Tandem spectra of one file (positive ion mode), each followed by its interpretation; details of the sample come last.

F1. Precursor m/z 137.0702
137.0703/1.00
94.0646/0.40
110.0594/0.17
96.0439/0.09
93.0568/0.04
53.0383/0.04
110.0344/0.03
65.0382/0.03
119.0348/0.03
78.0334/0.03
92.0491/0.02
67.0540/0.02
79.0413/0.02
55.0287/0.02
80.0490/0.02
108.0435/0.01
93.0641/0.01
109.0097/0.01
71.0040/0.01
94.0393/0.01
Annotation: Putatively 1-Methylnicotinamide (C7H9N2O, [M]+): C[n+]1cccc(C(N)=O)c1. (Organoheterocyclic compounds / Pyridines and derivatives). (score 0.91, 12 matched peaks). Retention 7.2 min. CE 35.
Peak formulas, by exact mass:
  137.0703 C7H9N2O+ (precursor)
  110.0594 C6H8NO+ (HCN lost)
  108.0435 C6H6NO+ (CH3N lost)
  96.0439 C5H6NO+ (C2H3N lost)
  94.0646 C6H8N+ (HNCO lost)
  93.0568 C6H7N+•
  92.0491 C6H6N+ (CH3NO lost)
  80.0490 C5H6N+ (C2H3NO lost)
  78.0334 C5H4N+ (C2H5NO lost)
  67.0540 C5H7+ (C2H2N2O lost)
  65.0382 C5H5+ (C2H4N2O lost)
  53.0383 C4H5+ (C3H4N2O lost)

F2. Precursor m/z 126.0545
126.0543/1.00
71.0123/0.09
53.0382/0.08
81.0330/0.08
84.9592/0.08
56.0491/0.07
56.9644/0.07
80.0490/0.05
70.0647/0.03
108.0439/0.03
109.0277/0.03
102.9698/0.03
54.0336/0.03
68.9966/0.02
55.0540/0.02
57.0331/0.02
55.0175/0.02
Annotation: The ion is C6H8NO2+. Retention 7.3 min. CE 35.
Peak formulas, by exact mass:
  126.0543 C6H8NO2+ (precursor)
  109.0277 C6H5O2+ (NH3 lost)
  108.0439 C6H6NO+ (H2O lost)
  81.0330 C5H5O+ (CH3NO lost)
  80.0490 C5H6N+ (CH2O2 lost)
  71.0123 C3H3O2+ (C3H5N lost)
  70.0647 C4H8N+ (C2O2 lost)
  68.9966 C3HO2+ (C3H7N lost)
  57.0331 C3H5O+ (C3H3NO lost)
  56.0491 C3H6N+ (C3H2O2 lost)
  55.0540 C4H7+ (C2HNO2 lost)
  55.0175 C3H3O+ (C3H5NO lost)
  54.0336 C3H4N+ (C3H4O2 lost)
  53.0382 C4H5+ (C2H3NO2 lost)

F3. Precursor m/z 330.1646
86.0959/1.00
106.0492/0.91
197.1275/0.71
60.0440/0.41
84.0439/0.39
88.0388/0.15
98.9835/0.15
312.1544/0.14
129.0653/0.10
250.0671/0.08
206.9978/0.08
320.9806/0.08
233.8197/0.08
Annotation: The ion is C14H24N3O6+. Class: Carboxylic acids and derivatives. Retention 7.1 min. CE 35.
Structure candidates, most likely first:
  Glu-Leu-Ser, CC(C)CC(NC(=O)C(N)CCC(=O)O)C(=O)NC(CO)C(=O)O as [M+H-H2O]+ 12%
  CC(C)CC(NC(=O)C1CCC(=O)N1)C(=O)NC(CO)C(=O)O as [M+H]+ (in silico) 7%
  Glu-Ile-Ser, CCC(C)C(NC(=O)C(N)CCC(=O)O)C(=O)NC(CO)C(=O)O as [M+H-H2O]+ 4%
  not listed 77%
Peak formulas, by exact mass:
  312.1544 C14H22N3O5+ (H2O lost)
  197.1275 C10H17N2O2+
  129.0653 C5H9N2O2+
  106.0492 C3H8NO3+
  88.0388 C3H6NO2+
  86.0959 C5H12N+
  84.0439 C4H6NO+
  60.0440 C2H6NO+

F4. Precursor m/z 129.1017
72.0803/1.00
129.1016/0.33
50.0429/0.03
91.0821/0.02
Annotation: The ion is C6H13N2O+. Retention 7.4 min. CE 35.
Peak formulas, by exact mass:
  129.1016 C6H13N2O+ (precursor)
  72.0803 C4H10N+ (C2H3NO lost)

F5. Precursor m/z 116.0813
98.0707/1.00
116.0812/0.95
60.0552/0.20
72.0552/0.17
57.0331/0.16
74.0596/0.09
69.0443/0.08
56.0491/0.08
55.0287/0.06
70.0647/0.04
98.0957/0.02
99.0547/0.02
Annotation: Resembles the [M+H]+ spectrum of 3-Guanidinopropionic acid (N=C(N)NCCC(=O)O, m/z 132.0768); the precursor differs by -O. Formula C4H9N3O, [M+H]+. The scaffold is a hypothesis. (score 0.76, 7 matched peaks). Retention 7.3 min. CE 35.
Peak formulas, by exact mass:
  116.0812 C4H10N3O+ (precursor)
  99.0547 C4H7N2O+ (NH3 lost)
  98.0707 C4H8N3+ (H2O lost)
  74.0596 C3H8NO+ (CH2N2 lost)
  57.0331 C3H5O+ (CH5N3 lost)
  56.0491 C3H6N+ (CH4N2O lost)

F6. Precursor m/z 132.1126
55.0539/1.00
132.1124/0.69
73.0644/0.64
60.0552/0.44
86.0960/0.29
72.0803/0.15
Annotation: C5H14N3O+; most likely C5H13N3O as [M+H]+. No structure assigned. Class: Organonitrogen compounds. Retention 7.1 min. CE 35.
Structure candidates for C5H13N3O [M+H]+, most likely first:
  4-Guanidino-1-butanol, N=C(N)NCCCCO 22%
  not listed 78%
Peak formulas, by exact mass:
  132.1124 C5H14N3O+ (precursor)
  73.0644 C4H9O+ (CH5N3 lost)
  72.0803 C4H10N+ (CH4N2O lost)
  55.0539 C4H7+ (CH7N3O lost)

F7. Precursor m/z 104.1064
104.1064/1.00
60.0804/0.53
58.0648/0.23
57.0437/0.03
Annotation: The ion is C5H14NO+. Retention 7.4 min. CE 35.
Peak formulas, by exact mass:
  104.1064 C5H14NO+ (precursor)
  60.0804 C3H10N+ (C2H4O lost)
  58.0648 C3H8N+ (C2H6O lost)

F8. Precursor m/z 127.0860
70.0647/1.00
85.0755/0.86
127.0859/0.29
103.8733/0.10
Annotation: The ion is C6H11N2O+. Retention 7.2 min. CE 35.
Peak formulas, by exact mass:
  127.0859 C6H11N2O+ (precursor)
  85.0755 C4H9N2+ (C2H2O lost)
  70.0647 C4H8N+ (C2H3NO lost)

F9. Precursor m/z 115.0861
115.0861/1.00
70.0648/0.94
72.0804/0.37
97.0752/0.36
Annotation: The ion is C5H11N2O+. Class: Carboxylic acids and derivatives. Possibly formed in the source. Retention 7.3 min. CE 35.
Peak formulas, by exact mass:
  115.0861 C5H11N2O+ (precursor)
  97.0752 C5H9N2+ (H2O lost)
  72.0804 C4H10N+ (HNCO lost)
  70.0648 C4H8N+ (CH3NO lost)

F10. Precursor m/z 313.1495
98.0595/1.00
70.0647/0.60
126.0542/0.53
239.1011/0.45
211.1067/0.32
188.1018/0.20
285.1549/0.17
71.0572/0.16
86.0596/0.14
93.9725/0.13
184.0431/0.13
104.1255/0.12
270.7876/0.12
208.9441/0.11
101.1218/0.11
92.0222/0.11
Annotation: C13H21N4O5+; most likely C13H20N4O5 as [M+H]+. No structure assigned. Class: Carboxylic acids and derivatives. Retention 7.3 min. CE 35.
Structure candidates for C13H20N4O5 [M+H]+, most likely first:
  NC(=O)CNC(=O)C1CC(O)CN1C(=O)C1CCCN1C=O (in silico) 20%
  not listed 80%
Peak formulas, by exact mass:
  285.1549 C12H21N4O4+ (CO lost)
  239.1011 C11H15N2O4+ (C2H6N2O lost)
  211.1067 C10H15N2O3+
  188.1018 C7H14N3O3+
  126.0542 C6H8NO2+
  98.0595 C5H8NO+
  86.0596 C4H8NO+
  70.0647 C4H8N+

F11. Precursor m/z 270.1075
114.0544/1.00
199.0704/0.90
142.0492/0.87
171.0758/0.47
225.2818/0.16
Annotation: The ion is C11H16N3O5+. Retention 7.3 min. CE 35.
Peak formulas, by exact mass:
  199.0704 C8H11N2O4+ (C3H5NO lost)
  171.0758 C7H11N2O3+ (C4H5NO2 lost)
  142.0492 C6H8NO3+
  114.0544 C5H8NO2+

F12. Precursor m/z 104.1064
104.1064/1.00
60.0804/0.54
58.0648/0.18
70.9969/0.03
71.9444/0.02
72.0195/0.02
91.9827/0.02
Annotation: The ion is C5H14NO+. Class: Organonitrogen compounds. Retention 7.3 min. CE 35.
Peak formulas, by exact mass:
  104.1064 C5H14NO+ (precursor)
  60.0804 C3H10N+ (C2H4O lost)
  58.0648 C3H8N+ (C2H6O lost)

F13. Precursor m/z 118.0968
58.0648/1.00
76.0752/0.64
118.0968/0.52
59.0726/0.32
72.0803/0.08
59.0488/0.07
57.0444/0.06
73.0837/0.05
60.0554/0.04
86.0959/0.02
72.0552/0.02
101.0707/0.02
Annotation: C4H12N3O+; most likely C4H11N3O as [M+H]+. No structure assigned. Class: Organonitrogen compounds. Retention 7.3 min. CE 35.
Structure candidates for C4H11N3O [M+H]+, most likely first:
  2-(3-hydroxypropyl)guanidine, N=C(N)NCCCO 44%
  not listed 56%
Peak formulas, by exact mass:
  118.0968 C4H12N3O+ (precursor)
  76.0752 C3H10NO+ (CH2N2 lost)
  59.0488 C3H7O+ (CH5N3 lost)
  58.0648 C3H8N+ (CH4N2O lost)
  57.0444 C2H5N2+ (C2H7NO lost)

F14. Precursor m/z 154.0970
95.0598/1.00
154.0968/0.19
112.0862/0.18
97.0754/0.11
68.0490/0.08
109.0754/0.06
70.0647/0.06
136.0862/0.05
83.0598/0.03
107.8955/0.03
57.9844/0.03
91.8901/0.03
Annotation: C7H12N3O+; most likely C7H11N3O as [M+H]+. No structure assigned. Retention 7.4 min. CE 35.
Peak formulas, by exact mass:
  154.0968 C7H12N3O+ (precursor)
  136.0862 C7H10N3+ (H2O lost)
  112.0862 C5H10N3+ (C2H2O lost)
  109.0754 C6H9N2+ (CH3NO lost)
  97.0754 C5H9N2+ (C2H3NO lost)
  95.0598 C5H7N2+ (C2H5NO lost)
  70.0647 C4H8N+ (C3H4N2O lost)
  68.0490 C4H6N+ (C3H6N2O lost)

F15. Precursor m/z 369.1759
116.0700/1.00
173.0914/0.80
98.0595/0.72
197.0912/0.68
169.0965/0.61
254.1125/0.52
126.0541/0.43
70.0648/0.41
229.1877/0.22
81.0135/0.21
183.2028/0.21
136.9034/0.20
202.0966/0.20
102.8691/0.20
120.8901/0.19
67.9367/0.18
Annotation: C16H25N4O6+; most likely C16H24N4O6 as [M+H]+. No structure assigned. Retention 7.2 min. CE 35.
Structure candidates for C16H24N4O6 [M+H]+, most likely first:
  CC(NC(=O)C1CCCN1C=O)C(=O)NCC(=O)N1CCCC1C(=O)O (in silico) 22%
  not listed 78%
Peak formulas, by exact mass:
  254.1125 C11H16N3O4+
  202.0966 C11H12N3O+
  197.0912 C9H13N2O3+
  173.0914 C7H13N2O3+
  169.0965 C8H13N2O2+
  126.0541 C6H8NO2+
  116.0700 C5H10NO2+
  98.0595 C5H8NO+
  70.0648 C4H8N+

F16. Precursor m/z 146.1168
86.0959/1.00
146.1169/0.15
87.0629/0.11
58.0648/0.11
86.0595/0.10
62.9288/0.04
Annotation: The ion is C7H16NO2+. Class: Carboxylic acids and derivatives. Retention 7.1 min. CE 35.
Peak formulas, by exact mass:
  146.1169 C7H16NO2+ (precursor)
  86.0959 C5H12N+ (C2H4O2 lost)
  86.0595 C4H8NO+ (C3H8O lost)
  58.0648 C3H8N+ (C4H8O2 lost)

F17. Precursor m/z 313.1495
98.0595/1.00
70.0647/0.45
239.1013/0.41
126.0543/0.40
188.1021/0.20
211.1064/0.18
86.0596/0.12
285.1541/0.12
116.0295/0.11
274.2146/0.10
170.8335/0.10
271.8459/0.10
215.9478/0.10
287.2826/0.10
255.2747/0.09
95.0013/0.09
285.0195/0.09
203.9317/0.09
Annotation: C13H21N4O5+; most likely C13H20N4O5 as [M+H]+. No structure assigned. Class: Carboxylic acids and derivatives. Retention 7.4 min. CE 35.
Structure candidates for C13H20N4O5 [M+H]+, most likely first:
  NC(=O)CNC(=O)C1CC(O)CN1C(=O)C1CCCN1C=O (in silico) 20%
  not listed 80%
Peak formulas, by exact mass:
  285.1541 C12H21N4O4+ (CO lost)
  239.1013 C11H15N2O4+ (C2H6N2O lost)
  211.1064 C10H15N2O3+
  188.1021 C7H14N3O3+
  126.0543 C6H8NO2+
  98.0595 C5H8NO+
  86.0596 C4H8NO+
  70.0647 C4H8N+

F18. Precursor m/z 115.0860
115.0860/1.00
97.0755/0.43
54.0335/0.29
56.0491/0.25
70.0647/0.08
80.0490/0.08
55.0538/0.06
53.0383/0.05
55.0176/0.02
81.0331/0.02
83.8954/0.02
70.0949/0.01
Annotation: The ion is C5H11N2O+. Possibly formed in the source. Retention 7.4 min. CE 35.
Peak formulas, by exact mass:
  115.0860 C5H11N2O+ (precursor)
  97.0755 C5H9N2+ (H2O lost)
  80.0490 C5H6N+ (H2O + NH3 lost)
  70.0647 C4H8N+ (CH3NO lost)
  56.0491 C3H6N+ (C2H5NO lost)
  55.0538 C4H7+ (CH4N2O lost)
  55.0176 C3H3O+ (C2H8N2 lost)
  54.0335 C3H4N+ (C2H7NO lost)
  53.0383 C4H5+ (CH6N2O lost)

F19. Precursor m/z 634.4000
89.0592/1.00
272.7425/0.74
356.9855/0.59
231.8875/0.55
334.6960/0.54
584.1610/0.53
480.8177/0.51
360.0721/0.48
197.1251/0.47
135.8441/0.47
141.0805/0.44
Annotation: No annotation. Retention 7.3 min. CE 35.

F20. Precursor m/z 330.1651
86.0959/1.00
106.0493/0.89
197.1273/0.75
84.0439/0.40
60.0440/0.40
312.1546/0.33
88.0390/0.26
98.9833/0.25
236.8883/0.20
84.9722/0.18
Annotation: The ion is C14H24N3O6+. Class: Carboxylic acids and derivatives. Retention 7.3 min. CE 35.
Structure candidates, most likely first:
  Glu-Leu-Ser, CC(C)CC(NC(=O)C(N)CCC(=O)O)C(=O)NC(CO)C(=O)O as [M+H-H2O]+ 12%
  CC(C)CC(NC(=O)C1CCC(=O)N1)C(=O)NC(CO)C(=O)O as [M+H]+ (in silico) 7%
  Glu-Ile-Ser, CCC(C)C(NC(=O)C(N)CCC(=O)O)C(=O)NC(CO)C(=O)O as [M+H-H2O]+ 4%
  not listed 77%
Peak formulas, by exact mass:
  312.1546 C14H22N3O5+ (H2O lost)
  197.1273 C10H17N2O2+
  106.0493 C3H8NO3+
  88.0390 C3H6NO2+
  86.0959 C5H12N+
  84.0439 C4H6NO+
  60.0440 C2H6NO+

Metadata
Organism: Homo sapiens
Acquired on: Obitrap ID-X Tribrid
Study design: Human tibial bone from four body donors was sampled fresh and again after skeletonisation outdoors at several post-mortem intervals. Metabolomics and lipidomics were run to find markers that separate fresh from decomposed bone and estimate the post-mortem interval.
This injection: decomposition stage: Fresh; material: tibial bone; method: HILIC, positive ESI, metabolomics; time: 2-10 days (fresh, pre-placement); clinical group: deceased body donor
Study: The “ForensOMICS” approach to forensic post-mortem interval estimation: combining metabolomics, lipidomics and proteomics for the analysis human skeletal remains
